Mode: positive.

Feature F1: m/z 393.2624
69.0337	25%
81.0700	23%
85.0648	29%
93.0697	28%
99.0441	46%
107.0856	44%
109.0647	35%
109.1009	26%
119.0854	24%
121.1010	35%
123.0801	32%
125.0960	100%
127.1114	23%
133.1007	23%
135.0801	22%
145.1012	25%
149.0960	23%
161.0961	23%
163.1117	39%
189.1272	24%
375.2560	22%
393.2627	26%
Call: The ion is C23H37O5+. Another ion of the same compound would help confirm this. Confidence 0.95. It comes off at 4.3 min.
Assigned peaks: m/z 393.2627 C23H37O5+ (precursor); m/z 189.1272 C13H17O+; m/z 163.1117 C11H15O+; m/z 161.0961 C11H13O+; m/z 149.0960 C10H13O+; m/z 145.1012 C11H13+; m/z 135.0801 C9H11O+; m/z 133.1007 C10H13+; m/z 127.1114 C8H15O+; m/z 125.0960 C8H13O+; m/z 123.0801 C8H11O+; m/z 121.1010 C9H13+; m/z 119.0854 C9H11+; m/z 109.1009 C8H13+; m/z 109.0647 C7H9O+; m/z 107.0856 C8H11+; m/z 99.0441 C5H7O2+; m/z 93.0697 C7H9+; m/z 85.0648 C5H9O+; m/z 81.0700 C6H9+; m/z 69.0337 C4H5O+

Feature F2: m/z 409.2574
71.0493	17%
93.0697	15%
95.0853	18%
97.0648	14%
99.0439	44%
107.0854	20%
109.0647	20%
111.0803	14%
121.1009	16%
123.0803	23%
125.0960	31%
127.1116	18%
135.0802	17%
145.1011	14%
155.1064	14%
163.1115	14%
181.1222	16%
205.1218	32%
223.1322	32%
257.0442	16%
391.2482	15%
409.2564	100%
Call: The ion is C23H37O6+. Another ion of the same compound would help confirm this. Confidence 0.91. It comes off at 4.4 min.
Assigned peaks: m/z 409.2564 C23H37O6+ (precursor); m/z 391.2482 C23H35O5+ (H2O lost); m/z 223.1322 C13H19O3+ (C10H18O3 lost); m/z 205.1218 C13H17O2+; m/z 181.1222 C11H17O2+; m/z 163.1115 C11H15O+; m/z 155.1064 C9H15O2+; m/z 145.1011 C11H13+; m/z 135.0802 C9H11O+; m/z 127.1116 C8H15O+; m/z 125.0960 C8H13O+; m/z 123.0803 C8H11O+; m/z 121.1009 C9H13+; m/z 111.0803 C7H11O+; m/z 109.0647 C7H9O+; m/z 107.0854 C8H11+; m/z 99.0439 C5H7O2+; m/z 97.0648 C6H9O+; m/z 95.0853 C7H11+; m/z 93.0697 C7H9+; m/z 71.0493 C4H7O+

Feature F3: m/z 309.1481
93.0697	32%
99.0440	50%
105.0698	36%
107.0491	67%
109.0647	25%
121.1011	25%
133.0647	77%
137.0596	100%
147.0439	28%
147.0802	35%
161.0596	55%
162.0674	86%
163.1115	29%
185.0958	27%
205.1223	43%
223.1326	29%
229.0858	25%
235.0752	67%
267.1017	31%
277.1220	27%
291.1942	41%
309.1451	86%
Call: The ion is C20H21O3+. Confidence 0.98. It comes off at 4.2 min.
Assigned peaks: m/z 309.1451 C20H21O3+ (precursor); m/z 277.1220 C19H17O2+ (CH4O lost); m/z 267.1017 C17H15O3+ (C3H6 lost); m/z 235.0752 C16H11O2+ (C4H10O lost); m/z 229.0858 C14H13O3+ (C6H8 lost); m/z 205.1223 C13H17O2+ (C7H4O lost); m/z 185.0958 C13H13O+ (C7H8O2 lost); m/z 163.1115 C11H15O+ (C9H6O2 lost); m/z 162.0674 C10H10O2+•; m/z 161.0596 C10H9O2+ (C10H12O lost); m/z 147.0802 C10H11O+ (C10H10O2 lost); m/z 147.0439 C9H7O2+ (C11H14O lost); m/z 137.0596 C8H9O2+ (C12H12O lost); m/z 133.0647 C9H9O+ (C11H12O2 lost); m/z 121.1011 C9H13+ (C11H8O3 lost); m/z 109.0647 C7H9O+; m/z 107.0491 C7H7O+; m/z 105.0698 C8H9+; m/z 99.0440 C5H7O2+; m/z 93.0697 C7H9+

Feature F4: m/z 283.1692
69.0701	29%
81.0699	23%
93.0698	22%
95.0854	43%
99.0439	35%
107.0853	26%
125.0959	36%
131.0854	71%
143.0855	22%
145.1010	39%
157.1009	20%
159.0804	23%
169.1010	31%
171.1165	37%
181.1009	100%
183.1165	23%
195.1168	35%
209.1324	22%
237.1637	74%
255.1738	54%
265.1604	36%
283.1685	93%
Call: The ion is C19H23O2+. Confidence 1.00. It comes off at 4.5 min.
Assigned peaks: m/z 283.1685 C19H23O2+ (precursor); m/z 255.1738 C18H23O+ (CO lost); m/z 237.1637 C18H21+ (CH2O2 lost); m/z 209.1324 C16H17+ (C3H6O2 lost); m/z 195.1168 C15H15+ (C4H8O2 lost); m/z 183.1165 C14H15+ (C5H8O2 lost); m/z 181.1009 C14H13+ (C5H10O2 lost); m/z 171.1165 C13H15+ (C6H8O2 lost); m/z 169.1010 C13H13+ (C6H10O2 lost); m/z 159.0804 C11H11O+ (C8H12O lost); m/z 157.1009 C12H13+ (C7H10O2 lost); m/z 145.1010 C11H13+ (C8H10O2 lost); m/z 143.0855 C11H11+ (C8H12O2 lost); m/z 131.0854 C10H11+ (C9H12O2 lost); m/z 125.0959 C8H13O+ (C11H10O lost); m/z 107.0853 C8H11+ (C11H12O2 lost); m/z 99.0439 C5H7O2+ (C14H16 lost); m/z 95.0854 C7H11+ (C12H12O2 lost); m/z 93.0698 C7H9+ (C12H14O2 lost); m/z 81.0699 C6H9+; m/z 69.0701 C5H9+

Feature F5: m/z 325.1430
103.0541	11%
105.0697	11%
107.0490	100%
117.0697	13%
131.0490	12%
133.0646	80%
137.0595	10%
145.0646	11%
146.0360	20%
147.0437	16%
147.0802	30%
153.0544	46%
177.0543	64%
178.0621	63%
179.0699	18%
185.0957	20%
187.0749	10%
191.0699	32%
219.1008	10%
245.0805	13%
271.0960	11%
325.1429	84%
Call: The ion is C20H21O4+. Confidence 0.99. It comes off at 4.3 min.
Assigned peaks: m/z 325.1429 C20H21O4+ (precursor); m/z 271.0960 C16H15O4+ (C4H6 lost); m/z 245.0805 C14H13O4+ (C6H8 lost); m/z 219.1008 C13H15O3+ (C7H6O lost); m/z 191.0699 C11H11O3+ (C9H10O lost); m/z 187.0749 C12H11O2+ (C8H10O2 lost); m/z 185.0957 C13H13O+ (C7H8O3 lost); m/z 179.0699 C10H11O3+ (C10H10O lost); m/z 178.0621 C10H10O3+•; m/z 177.0543 C10H9O3+ (C10H12O lost); m/z 153.0544 C8H9O3+ (C12H12O lost); m/z 147.0802 C10H11O+ (C10H10O3 lost); m/z 147.0437 C9H7O2+ (C11H14O2 lost); m/z 146.0360 C9H6O2+•; m/z 145.0646 C10H9O+ (C10H12O3 lost); m/z 137.0595 C8H9O2+ (C12H12O2 lost); m/z 133.0646 C9H9O+ (C11H12O3 lost); m/z 131.0490 C9H7O+ (C11H14O3 lost); m/z 117.0697 C9H9+; m/z 107.0490 C7H7O+; m/z 105.0697 C8H9+; m/z 103.0541 C8H7+

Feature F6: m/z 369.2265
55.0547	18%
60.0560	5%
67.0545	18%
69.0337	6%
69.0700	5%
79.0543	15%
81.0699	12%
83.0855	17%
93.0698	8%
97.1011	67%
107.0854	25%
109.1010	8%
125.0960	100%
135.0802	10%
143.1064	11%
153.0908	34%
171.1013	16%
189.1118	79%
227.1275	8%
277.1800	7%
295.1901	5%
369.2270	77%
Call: The ion is C20H33O6+. Confidence 0.98. It comes off at 4.4 min.
Assigned peaks: m/z 369.2270 C20H33O6+ (precursor); m/z 295.1901 C17H27O4+ (C3H6O2 lost); m/z 277.1800 C17H25O3+ (C3H8O3 lost); m/z 227.1275 C12H19O4+ (C8H14O2 lost); m/z 189.1118 C9H17O4+ (C11H16O2 lost); m/z 171.1013 C9H15O3+ (C11H18O3 lost); m/z 153.0908 C9H13O2+; m/z 143.1064 C8H15O2+; m/z 135.0802 C9H11O+; m/z 125.0960 C8H13O+; m/z 109.1010 C8H13+; m/z 107.0854 C8H11+; m/z 97.1011 C7H13+; m/z 93.0698 C7H9+; m/z 83.0855 C6H11+; m/z 81.0699 C6H9+; m/z 79.0543 C6H7+; m/z 69.0700 C5H9+; m/z 69.0337 C4H5O+; m/z 67.0545 C5H7+; m/z 55.0547 C4H7+

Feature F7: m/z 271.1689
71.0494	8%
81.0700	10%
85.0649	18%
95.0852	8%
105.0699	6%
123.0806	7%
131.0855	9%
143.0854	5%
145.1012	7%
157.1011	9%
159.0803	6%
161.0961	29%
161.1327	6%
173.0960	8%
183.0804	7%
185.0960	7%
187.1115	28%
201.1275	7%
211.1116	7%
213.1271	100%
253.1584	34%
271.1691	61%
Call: The ion is C18H23O2+. Confidence 0.95. It comes off at 4.4 min.
Assigned peaks: m/z 271.1691 C18H23O2+ (precursor); m/z 253.1584 C18H21O+ (H2O lost); m/z 213.1271 C15H17O+ (C3H6O lost); m/z 211.1116 C15H15O+ (C3H8O lost); m/z 201.1275 C14H17O+ (C4H6O lost); m/z 187.1115 C13H15O+ (C5H8O lost); m/z 185.0960 C13H13O+ (C5H10O lost); m/z 183.0804 C13H11O+ (C5H12O lost); m/z 173.0960 C12H13O+ (C6H10O lost); m/z 161.1327 C12H17+ (C6H6O2 lost); m/z 161.0961 C11H13O+ (C7H10O lost); m/z 159.0803 C11H11O+ (C7H12O lost); m/z 157.1011 C12H13+ (C6H10O2 lost); m/z 145.1012 C11H13+ (C7H10O2 lost); m/z 143.0854 C11H11+ (C7H12O2 lost); m/z 131.0855 C10H11+ (C8H12O2 lost); m/z 123.0806 C8H11O+ (C10H12O lost); m/z 105.0699 C8H9+ (C10H14O2 lost); m/z 95.0852 C7H11+ (C11H12O2 lost); m/z 85.0649 C5H9O+ (C13H14O lost); m/z 81.0700 C6H9+ (C12H14O2 lost); m/z 71.0494 C4H7O+

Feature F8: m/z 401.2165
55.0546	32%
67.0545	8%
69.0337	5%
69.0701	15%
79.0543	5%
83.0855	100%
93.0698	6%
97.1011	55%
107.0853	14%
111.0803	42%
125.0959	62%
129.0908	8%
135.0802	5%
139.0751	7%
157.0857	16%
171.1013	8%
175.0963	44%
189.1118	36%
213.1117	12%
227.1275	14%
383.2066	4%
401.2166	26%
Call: Best ion formula, uncertain: C20H33O8+. Confidence 0.70. It comes off at 4.4 min.
Assigned peaks: m/z 401.2166 C20H33O8+ (precursor); m/z 383.2066 C20H31O7+ (H2O lost); m/z 227.1275 C12H19O4+ (C8H14O4 lost); m/z 213.1117 C11H17O4+ (C9H16O4 lost); m/z 189.1118 C9H17O4+; m/z 175.0963 C8H15O4+; m/z 171.1013 C9H15O3+; m/z 157.0857 C8H13O3+; m/z 139.0751 C8H11O2+; m/z 135.0802 C9H11O+; m/z 129.0908 C7H13O2+; m/z 125.0959 C8H13O+; m/z 111.0803 C7H11O+; m/z 107.0853 C8H11+; m/z 97.1011 C7H13+; m/z 93.0698 C7H9+; m/z 83.0855 C6H11+; m/z 79.0543 C6H7+; m/z 69.0701 C5H9+; m/z 69.0337 C4H5O+; m/z 67.0545 C5H7+; m/z 55.0546 C4H7+

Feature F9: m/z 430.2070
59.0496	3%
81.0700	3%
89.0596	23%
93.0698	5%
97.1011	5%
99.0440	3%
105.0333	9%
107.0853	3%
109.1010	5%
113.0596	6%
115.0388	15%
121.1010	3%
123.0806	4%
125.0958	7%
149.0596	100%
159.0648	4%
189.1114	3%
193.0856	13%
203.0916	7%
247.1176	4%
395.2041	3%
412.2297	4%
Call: C20H32NO9+; most likely C20H28O9 as [M+NH4]+. No structure assigned. Confidence 0.91. It comes off at 4.5 min.
Structure candidates for C20H28O9 [M+NH4]+, most likely first: O=C(CCCC(=O)OCCOCCOC(=O)c1ccccc1)OCCOCCO (in silico): 0.13; none of these: 0.87
Assigned peaks: m/z 247.1176 C11H19O6+ (C9H13NO3 lost); m/z 203.0916 C9H15O5+; m/z 193.0856 C11H13O3+; m/z 159.0648 C7H11O4+; m/z 149.0596 C9H9O2+; m/z 125.0958 C8H13O+; m/z 115.0388 C5H7O3+; m/z 113.0596 C6H9O2+; m/z 109.1010 C8H13+; m/z 105.0333 C7H5O+; m/z 97.1011 C7H13+; m/z 93.0698 C7H9+; m/z 89.0596 C4H9O2+

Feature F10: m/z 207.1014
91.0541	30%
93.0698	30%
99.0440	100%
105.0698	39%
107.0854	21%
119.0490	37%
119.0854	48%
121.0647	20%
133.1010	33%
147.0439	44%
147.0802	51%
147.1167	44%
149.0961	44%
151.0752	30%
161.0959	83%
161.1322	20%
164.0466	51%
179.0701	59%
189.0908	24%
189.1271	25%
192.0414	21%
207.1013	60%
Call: The ion is C12H15O3+. Confidence 1.00. It comes off at 4.5 min.
Assigned peaks: m/z 207.1013 C12H15O3+ (precursor); m/z 189.0908 C12H13O2+ (H2O lost); m/z 179.0701 C10H11O3+ (C2H4 lost); m/z 164.0466 C9H8O3+•; m/z 161.0959 C11H13O+ (CH2O2 lost); m/z 151.0752 C9H11O2+ (C3H4O lost); m/z 149.0961 C10H13O+ (C2H2O2 lost); m/z 147.0802 C10H11O+ (C2H4O2 lost); m/z 147.0439 C9H7O2+ (C3H8O lost); m/z 133.1010 C10H13+ (C2H2O3 lost); m/z 121.0647 C8H9O+ (C4H6O2 lost); m/z 119.0854 C9H11+ (C3H4O3 lost); m/z 119.0490 C8H7O+ (C4H8O2 lost); m/z 107.0854 C8H11+ (C4H4O3 lost); m/z 105.0698 C8H9+ (C4H6O3 lost); m/z 99.0440 C5H7O2+ (C7H8O lost); m/z 93.0698 C7H9+ (C5H6O3 lost); m/z 91.0541 C7H7+ (C5H8O3 lost)

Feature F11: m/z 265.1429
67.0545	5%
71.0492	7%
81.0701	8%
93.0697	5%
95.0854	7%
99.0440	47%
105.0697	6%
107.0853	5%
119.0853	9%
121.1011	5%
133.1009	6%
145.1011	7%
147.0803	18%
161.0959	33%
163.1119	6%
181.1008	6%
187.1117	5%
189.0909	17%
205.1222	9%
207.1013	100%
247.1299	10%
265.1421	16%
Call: The ion is C15H21O4+. Confidence 1.00. It comes off at 4.5 min.
Assigned peaks: m/z 265.1421 C15H21O4+ (precursor); m/z 207.1013 C12H15O3+ (C3H6O lost); m/z 205.1222 C13H17O2+ (C2H4O2 lost); m/z 189.0909 C12H13O2+ (C3H8O2 lost); m/z 187.1117 C13H15O+ (C2H6O3 lost); m/z 181.1008 C14H13+ (CH8O4 lost); m/z 163.1119 C11H15O+ (C4H6O3 lost); m/z 161.0959 C11H13O+ (C4H8O3 lost); m/z 147.0803 C10H11O+ (C5H10O3 lost); m/z 145.1011 C11H13+ (C4H8O4 lost); m/z 133.1009 C10H13+ (C5H8O4 lost); m/z 121.1011 C9H13+ (C6H8O4 lost); m/z 119.0853 C9H11+ (C6H10O4 lost); m/z 107.0853 C8H11+ (C7H10O4 lost); m/z 105.0697 C8H9+ (C7H12O4 lost); m/z 99.0440 C5H7O2+ (C10H14O2 lost); m/z 95.0854 C7H11+ (C8H10O4 lost); m/z 93.0697 C7H9+ (C8H12O4 lost); m/z 81.0701 C6H9+ (C9H12O4 lost); m/z 71.0492 C4H7O+ (C11H14O3 lost); m/z 67.0545 C5H7+ (C10H14O4 lost)

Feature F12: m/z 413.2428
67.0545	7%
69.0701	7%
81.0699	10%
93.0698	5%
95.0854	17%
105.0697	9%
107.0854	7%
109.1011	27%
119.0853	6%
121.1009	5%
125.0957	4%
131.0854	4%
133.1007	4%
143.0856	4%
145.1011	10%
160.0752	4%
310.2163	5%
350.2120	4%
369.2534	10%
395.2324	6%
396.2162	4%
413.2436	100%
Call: Best ion formula, uncertain: C24H33N2O4+. Confidence 0.53. It comes off at 4.2 min.
Assigned peaks: m/z 413.2436 C24H33N2O4+ (precursor); m/z 396.2162 C24H30NO4+ (NH3 lost); m/z 395.2324 C24H31N2O3+ (H2O lost); m/z 369.2534 C23H33N2O2+ (CO2 lost); m/z 350.2120 C23H28NO2+ (CH5NO2 lost); m/z 310.2163 C21H28NO+ (C3H5NO3 lost); m/z 160.0752 C10H10NO+; m/z 145.1011 C11H13+; m/z 143.0856 C11H11+; m/z 133.1007 C10H13+; m/z 131.0854 C10H11+; m/z 125.0957 C8H13O+; m/z 121.1009 C9H13+; m/z 119.0853 C9H11+; m/z 109.1011 C8H13+; m/z 107.0854 C8H11+; m/z 105.0697 C8H9+; m/z 95.0854 C7H11+; m/z 93.0698 C7H9+; m/z 81.0699 C6H9+; m/z 69.0701 C5H9+; m/z 67.0545 C5H7+

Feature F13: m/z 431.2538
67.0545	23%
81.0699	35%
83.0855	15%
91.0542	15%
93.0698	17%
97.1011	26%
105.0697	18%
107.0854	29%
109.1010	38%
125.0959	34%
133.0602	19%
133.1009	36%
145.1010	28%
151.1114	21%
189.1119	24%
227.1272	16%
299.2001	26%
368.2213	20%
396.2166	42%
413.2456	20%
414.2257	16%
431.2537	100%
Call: Formula C24H34N2O5 ([M+H]+), rings plus double bonds: 9. No structure assigned. It comes off at 4.3 min.
Assigned peaks: m/z 431.2537 C24H35N2O5+ (precursor); m/z 396.2166 C24H30NO4+ (H2O + NH3 lost); m/z 368.2213 C23H30NO3+ (CH5NO2 lost); m/z 299.2001 C20H27O2+ (C4H8N2O3 lost); m/z 227.1272 C12H19O4+; m/z 189.1119 C9H17O4+; m/z 151.1114 C10H15O+; m/z 145.1010 C11H13+; m/z 133.1009 C10H13+; m/z 133.0602 C4H9N2O3+; m/z 125.0959 C8H13O+; m/z 109.1010 C8H13+; m/z 107.0854 C8H11+; m/z 105.0697 C8H9+; m/z 97.1011 C7H13+; m/z 93.0698 C7H9+; m/z 91.0542 C7H7+; m/z 83.0855 C6H11+; m/z 81.0699 C6H9+; m/z 67.0545 C5H7+

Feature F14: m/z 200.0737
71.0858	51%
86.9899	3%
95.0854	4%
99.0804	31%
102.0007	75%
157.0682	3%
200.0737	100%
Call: C9H14NO2S+; most likely C9H13NO2S as [M+H]+. No structure assigned. Confidence 0.95. It comes off at 4.2 min.
Assigned peaks: m/z 200.0737 C9H14NO2S+ (precursor); m/z 102.0007 C3H4NOS+ (C6H10O lost); m/z 99.0804 C6H11O+ (C3H3NOS lost); m/z 95.0854 C7H11+ (C2H3NO2S lost); m/z 71.0858 C5H11+ (C4H3NO2S lost)

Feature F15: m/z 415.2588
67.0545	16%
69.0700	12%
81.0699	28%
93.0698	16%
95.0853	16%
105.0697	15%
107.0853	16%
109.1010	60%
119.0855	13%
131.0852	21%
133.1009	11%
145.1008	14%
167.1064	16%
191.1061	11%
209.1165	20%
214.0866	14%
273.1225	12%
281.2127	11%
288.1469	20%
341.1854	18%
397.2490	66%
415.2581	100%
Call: Best ion formula, uncertain: C24H35N2O4+. Confidence 0.88. It comes off at 4.5 min.
Assigned peaks: m/z 415.2581 C24H35N2O4+ (precursor); m/z 397.2490 C24H33N2O3+ (H2O lost); m/z 341.1854 C20H25N2O3+ (C4H10O lost); m/z 288.1469 C16H20N2O3+•; m/z 281.2127 C20H27N+•; m/z 273.1225 C15H17N2O3+ (C9H18O lost); m/z 214.0866 C13H12NO2+; m/z 209.1165 C12H17O3+; m/z 191.1061 C12H15O2+; m/z 167.1064 C10H15O2+; m/z 145.1008 C11H13+; m/z 133.1009 C10H13+; m/z 131.0852 C10H11+; m/z 119.0855 C9H11+; m/z 109.1010 C8H13+; m/z 107.0853 C8H11+; m/z 105.0697 C8H9+; m/z 95.0853 C7H11+; m/z 93.0698 C7H9+; m/z 81.0699 C6H9+; m/z 69.0700 C5H9+; m/z 67.0545 C5H7+

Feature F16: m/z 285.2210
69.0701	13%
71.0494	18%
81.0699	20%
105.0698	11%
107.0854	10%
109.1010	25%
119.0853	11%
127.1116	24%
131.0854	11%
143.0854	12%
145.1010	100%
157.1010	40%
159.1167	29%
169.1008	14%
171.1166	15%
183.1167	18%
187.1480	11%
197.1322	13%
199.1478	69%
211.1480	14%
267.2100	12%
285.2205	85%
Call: The ion is C20H29O+. Confidence 1.00. It comes off at 4.3 min.
Assigned peaks: m/z 285.2205 C20H29O+ (precursor); m/z 267.2100 C20H27+ (H2O lost); m/z 211.1480 C16H19+ (C4H10O lost); m/z 199.1478 C15H19+ (C5H10O lost); m/z 197.1322 C15H17+ (C5H12O lost); m/z 187.1480 C14H19+ (C6H10O lost); m/z 183.1167 C14H15+ (C6H14O lost); m/z 171.1166 C13H15+ (C7H14O lost); m/z 169.1008 C13H13+ (C7H16O lost); m/z 159.1167 C12H15+ (C8H14O lost); m/z 157.1010 C12H13+ (C8H16O lost); m/z 145.1010 C11H13+ (C9H16O lost); m/z 143.0854 C11H11+ (C9H18O lost); m/z 131.0854 C10H11+ (C10H18O lost); m/z 127.1116 C8H15O+ (C12H14 lost); m/z 119.0853 C9H11+ (C11H18O lost); m/z 109.1010 C8H13+ (C12H16O lost); m/z 107.0854 C8H11+ (C12H18O lost); m/z 105.0698 C8H9+ (C12H20O lost); m/z 81.0699 C6H9+; m/z 71.0494 C4H7O+; m/z 69.0701 C5H9+

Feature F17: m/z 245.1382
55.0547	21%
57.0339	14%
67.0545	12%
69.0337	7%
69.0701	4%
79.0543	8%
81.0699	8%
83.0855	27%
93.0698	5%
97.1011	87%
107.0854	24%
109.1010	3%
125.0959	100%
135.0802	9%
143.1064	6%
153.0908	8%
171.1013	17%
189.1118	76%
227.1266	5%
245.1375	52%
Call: The ion is C12H21O5+. Confidence 1.00. It comes off at 4.6 min.
Assigned peaks: m/z 245.1375 C12H21O5+ (precursor); m/z 227.1266 C12H19O4+ (H2O lost); m/z 189.1118 C9H17O4+ (C3H4O lost); m/z 171.1013 C9H15O3+ (C3H6O2 lost); m/z 153.0908 C9H13O2+ (C3H8O3 lost); m/z 143.1064 C8H15O2+ (C4H6O3 lost); m/z 135.0802 C9H11O+ (C3H10O4 lost); m/z 125.0959 C8H13O+ (C4H8O4 lost); m/z 107.0854 C8H11+ (C4H10O5 lost); m/z 97.1011 C7H13+ (C5H8O5 lost); m/z 93.0698 C7H9+ (C5H12O5 lost); m/z 83.0855 C6H11+ (C6H10O5 lost); m/z 81.0699 C6H9+ (C6H12O5 lost); m/z 79.0543 C6H7+ (C6H14O5 lost); m/z 69.0701 C5H9+ (C7H12O5 lost); m/z 69.0337 C4H5O+ (C8H16O4 lost); m/z 67.0545 C5H7+ (C7H14O5 lost); m/z 57.0339 C3H5O+ (C9H16O4 lost); m/z 55.0547 C4H7+ (C8H14O5 lost)

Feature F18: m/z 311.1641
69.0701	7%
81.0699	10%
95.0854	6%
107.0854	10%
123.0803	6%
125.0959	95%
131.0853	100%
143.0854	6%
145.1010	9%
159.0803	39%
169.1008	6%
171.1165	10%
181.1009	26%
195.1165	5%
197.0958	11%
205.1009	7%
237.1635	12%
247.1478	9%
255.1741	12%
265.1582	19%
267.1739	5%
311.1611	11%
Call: The ion is C20H23O3+. Confidence 0.99. It comes off at 4.5 min.
Assigned peaks: m/z 311.1611 C20H23O3+ (precursor); m/z 267.1739 C19H23O+ (CO2 lost); m/z 265.1582 C19H21O+ (CH2O2 lost); m/z 255.1741 C18H23O+ (C2O2 lost); m/z 247.1478 C19H19+ (CH2O2 + H2O lost); m/z 237.1635 C18H21+ (C2H2O3 lost); m/z 205.1009 C16H13+ (C4H10O3 lost); m/z 197.0958 C14H13O+ (C6H10O2 lost); m/z 195.1165 C15H15+ (C5H8O3 lost); m/z 181.1009 C14H13+ (C6H10O3 lost); m/z 171.1165 C13H15+ (C7H8O3 lost); m/z 169.1008 C13H13+ (C7H10O3 lost); m/z 159.0803 C11H11O+ (C9H12O2 lost); m/z 145.1010 C11H13+ (C9H10O3 lost); m/z 143.0854 C11H11+ (C9H12O3 lost); m/z 131.0853 C10H11+ (C10H12O3 lost); m/z 125.0959 C8H13O+ (C12H10O2 lost); m/z 123.0803 C8H11O+ (C12H12O2 lost); m/z 107.0854 C8H11+; m/z 95.0854 C7H11+; m/z 81.0699 C6H9+; m/z 69.0701 C5H9+

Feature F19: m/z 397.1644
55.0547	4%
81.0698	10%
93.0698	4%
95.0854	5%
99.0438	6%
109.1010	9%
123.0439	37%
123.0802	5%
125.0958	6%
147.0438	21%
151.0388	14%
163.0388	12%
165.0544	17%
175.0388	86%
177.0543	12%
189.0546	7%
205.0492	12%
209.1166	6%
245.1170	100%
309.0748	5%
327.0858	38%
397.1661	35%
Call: Best ion formula, uncertain: C23H25O6+. Confidence 0.68. It comes off at 4.5 min.
Assigned peaks: m/z 397.1661 C23H25O6+ (precursor); m/z 327.0858 C18H15O6+ (C5H10 lost); m/z 309.0748 C18H13O5+ (C5H12O lost); m/z 245.1170 C15H17O3+ (C8H8O3 lost); m/z 209.1166 C12H17O3+ (C11H8O3 lost); m/z 205.0492 C11H9O4+ (C12H16O2 lost); m/z 189.0546 C11H9O3+; m/z 177.0543 C10H9O3+; m/z 175.0388 C10H7O3+; m/z 165.0544 C9H9O3+; m/z 163.0388 C9H7O3+; m/z 151.0388 C8H7O3+; m/z 147.0438 C9H7O2+; m/z 125.0958 C8H13O+; m/z 123.0802 C8H11O+; m/z 123.0439 C7H7O2+; m/z 109.1010 C8H13+; m/z 99.0438 C5H7O2+; m/z 95.0854 C7H11+; m/z 93.0698 C7H9+; m/z 81.0698 C6H9+; m/z 55.0547 C4H7+

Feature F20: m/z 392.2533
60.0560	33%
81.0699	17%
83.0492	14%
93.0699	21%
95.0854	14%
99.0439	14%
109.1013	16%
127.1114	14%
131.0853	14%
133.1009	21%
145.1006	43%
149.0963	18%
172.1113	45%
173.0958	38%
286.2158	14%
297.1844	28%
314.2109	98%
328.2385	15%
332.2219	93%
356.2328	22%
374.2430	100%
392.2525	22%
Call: C21H34N3O4+; most likely C21H33N3O4 as [M+H]+. No structure assigned. Confidence 0.80. It comes off at 4.4 min.
Assigned peaks: m/z 392.2525 C21H34N3O4+ (precursor); m/z 374.2430 C21H32N3O3+ (H2O lost); m/z 356.2328 C21H30N3O2+ (2 H2O lost); m/z 332.2219 C20H30NO3+ (CH4N2O lost); m/z 328.2385 C20H30N3O+ (CH2O2 + H2O lost); m/z 314.2109 C20H28NO2+ (CH6N2O2 lost); m/z 297.1844 C20H25O2+ (CH9N3O2 lost); m/z 286.2158 C19H28NO+ (C2H6N2O3 lost); m/z 173.0958 C12H13O+; m/z 172.1113 C12H14N+; m/z 149.0963 C10H13O+; m/z 145.1006 C11H13+; m/z 133.1009 C10H13+; m/z 131.0853 C10H11+; m/z 127.1114 C8H15O+; m/z 109.1013 C8H13+; m/z 99.0439 C5H7O2+; m/z 95.0854 C7H11+; m/z 93.0699 C7H9+; m/z 83.0492 C5H7O+; m/z 81.0699 C6H9+

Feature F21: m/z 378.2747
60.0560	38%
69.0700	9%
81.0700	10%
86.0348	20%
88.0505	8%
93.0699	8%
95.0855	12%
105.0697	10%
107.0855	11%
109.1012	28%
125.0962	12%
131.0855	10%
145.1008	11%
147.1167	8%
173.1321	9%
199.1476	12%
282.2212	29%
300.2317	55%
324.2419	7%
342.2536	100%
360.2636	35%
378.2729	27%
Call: C21H36N3O3+; most likely C21H35N3O3 as [M+H]+. No structure assigned. Confidence 0.85. It comes off at 4.3 min.
Assigned peaks: m/z 378.2729 C21H36N3O3+ (precursor); m/z 360.2636 C21H34N3O2+ (H2O lost); m/z 342.2536 C21H32N3O+ (2 H2O lost); m/z 300.2317 C20H30NO+ (CH6N2O2 lost); m/z 282.2212 C20H28N+ (CH8N2O3 lost); m/z 199.1476 C15H19+ (C6H17N3O3 lost); m/z 173.1321 C13H17+; m/z 147.1167 C11H15+; m/z 145.1008 C11H13+; m/z 131.0855 C10H11+; m/z 125.0962 C8H13O+; m/z 109.1012 C8H13+; m/z 107.0855 C8H11+; m/z 105.0697 C8H9+; m/z 95.0855 C7H11+; m/z 93.0699 C7H9+; m/z 81.0700 C6H9+; m/z 69.0700 C5H9+

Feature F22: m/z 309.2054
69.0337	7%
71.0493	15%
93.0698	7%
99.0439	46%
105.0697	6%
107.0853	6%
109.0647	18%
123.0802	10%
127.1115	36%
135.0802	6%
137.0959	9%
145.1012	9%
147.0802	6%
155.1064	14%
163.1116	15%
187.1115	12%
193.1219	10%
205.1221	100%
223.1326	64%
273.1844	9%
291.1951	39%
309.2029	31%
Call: The ion is C18H29O4+. Confidence 0.99. It comes off at 4.3 min.
Assigned peaks: m/z 309.2029 C18H29O4+ (precursor); m/z 291.1951 C18H27O3+ (H2O lost); m/z 273.1844 C18H25O2+ (2 H2O lost); m/z 223.1326 C13H19O3+ (C5H10O lost); m/z 205.1221 C13H17O2+ (C5H12O2 lost); m/z 193.1219 C12H17O2+ (C6H12O2 lost); m/z 163.1116 C11H15O+ (C7H14O3 lost); m/z 155.1064 C9H15O2+ (C9H14O2 lost); m/z 147.0802 C10H11O+ (C8H18O3 lost); m/z 145.1012 C11H13+ (C7H16O4 lost); m/z 137.0959 C9H13O+ (C9H16O3 lost); m/z 135.0802 C9H11O+ (C9H18O3 lost); m/z 127.1115 C8H15O+ (C10H14O3 lost); m/z 123.0802 C8H11O+ (C10H18O3 lost); m/z 109.0647 C7H9O+; m/z 107.0853 C8H11+; m/z 105.0697 C8H9+; m/z 99.0439 C5H7O2+; m/z 93.0698 C7H9+; m/z 71.0493 C4H7O+; m/z 69.0337 C4H5O+

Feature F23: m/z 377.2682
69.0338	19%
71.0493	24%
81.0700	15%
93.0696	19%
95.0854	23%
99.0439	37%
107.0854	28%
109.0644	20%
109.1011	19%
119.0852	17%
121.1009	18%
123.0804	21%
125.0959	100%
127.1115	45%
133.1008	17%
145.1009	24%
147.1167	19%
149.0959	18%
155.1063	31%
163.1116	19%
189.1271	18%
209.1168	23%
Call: Best ion formula, uncertain: C23H37O4+. Another ion of the same compound would help confirm this. Confidence 0.90. It comes off at 4.3 min.
Assigned peaks: m/z 209.1168 C12H17O3+ (C11H20O lost); m/z 189.1271 C13H17O+ (C10H20O3 lost); m/z 163.1116 C11H15O+; m/z 155.1063 C9H15O2+; m/z 149.0959 C10H13O+; m/z 147.1167 C11H15+; m/z 145.1009 C11H13+; m/z 133.1008 C10H13+; m/z 127.1115 C8H15O+; m/z 125.0959 C8H13O+; m/z 123.0804 C8H11O+; m/z 121.1009 C9H13+; m/z 119.0852 C9H11+; m/z 109.1011 C8H13+; m/z 109.0644 C7H9O+; m/z 107.0854 C8H11+; m/z 99.0439 C5H7O2+; m/z 95.0854 C7H11+; m/z 93.0696 C7H9+; m/z 81.0700 C6H9+; m/z 71.0493 C4H7O+; m/z 69.0338 C4H5O+

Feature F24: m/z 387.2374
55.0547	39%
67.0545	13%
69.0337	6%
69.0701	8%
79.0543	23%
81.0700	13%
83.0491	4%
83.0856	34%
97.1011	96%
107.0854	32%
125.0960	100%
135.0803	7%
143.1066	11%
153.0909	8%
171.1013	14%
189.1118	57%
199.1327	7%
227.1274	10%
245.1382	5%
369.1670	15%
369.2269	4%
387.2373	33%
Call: The ion is C20H35O7+. Confidence 1.00. It comes off at 4.5 min.
Assigned peaks: m/z 387.2373 C20H35O7+ (precursor); m/z 369.2269 C20H33O6+ (H2O lost); m/z 245.1382 C12H21O5+ (C8H14O2 lost); m/z 227.1274 C12H19O4+ (C8H16O3 lost); m/z 199.1327 C11H19O3+ (C9H16O4 lost); m/z 189.1118 C9H17O4+ (C11H18O3 lost); m/z 171.1013 C9H15O3+; m/z 153.0909 C9H13O2+; m/z 143.1066 C8H15O2+; m/z 135.0803 C9H11O+; m/z 125.0960 C8H13O+; m/z 107.0854 C8H11+; m/z 97.1011 C7H13+; m/z 83.0856 C6H11+; m/z 81.0700 C6H9+; m/z 79.0543 C6H7+; m/z 69.0701 C5H9+; m/z 69.0337 C4H5O+; m/z 67.0545 C5H7+; m/z 55.0547 C4H7+

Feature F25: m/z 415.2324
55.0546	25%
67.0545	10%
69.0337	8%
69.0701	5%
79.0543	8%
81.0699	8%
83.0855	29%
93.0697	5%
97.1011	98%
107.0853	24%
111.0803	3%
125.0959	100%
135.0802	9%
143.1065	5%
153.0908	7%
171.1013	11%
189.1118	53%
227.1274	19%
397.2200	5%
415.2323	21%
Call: The ion is C21H35O8+. Confidence 0.94. It comes off at 4.6 min.
Assigned peaks: m/z 415.2323 C21H35O8+ (precursor); m/z 227.1274 C12H19O4+ (C9H16O4 lost); m/z 189.1118 C9H17O4+; m/z 171.1013 C9H15O3+; m/z 153.0908 C9H13O2+; m/z 143.1065 C8H15O2+; m/z 135.0802 C9H11O+; m/z 125.0959 C8H13O+; m/z 107.0853 C8H11+; m/z 97.1011 C7H13+; m/z 93.0697 C7H9+; m/z 83.0855 C6H11+; m/z 81.0699 C6H9+; m/z 79.0543 C6H7+; m/z 69.0701 C5H9+; m/z 69.0337 C4H5O+; m/z 67.0545 C5H7+; m/z 55.0546 C4H7+

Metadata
Source given for the study: environmental samples
Instrument: Q Exactive
Method: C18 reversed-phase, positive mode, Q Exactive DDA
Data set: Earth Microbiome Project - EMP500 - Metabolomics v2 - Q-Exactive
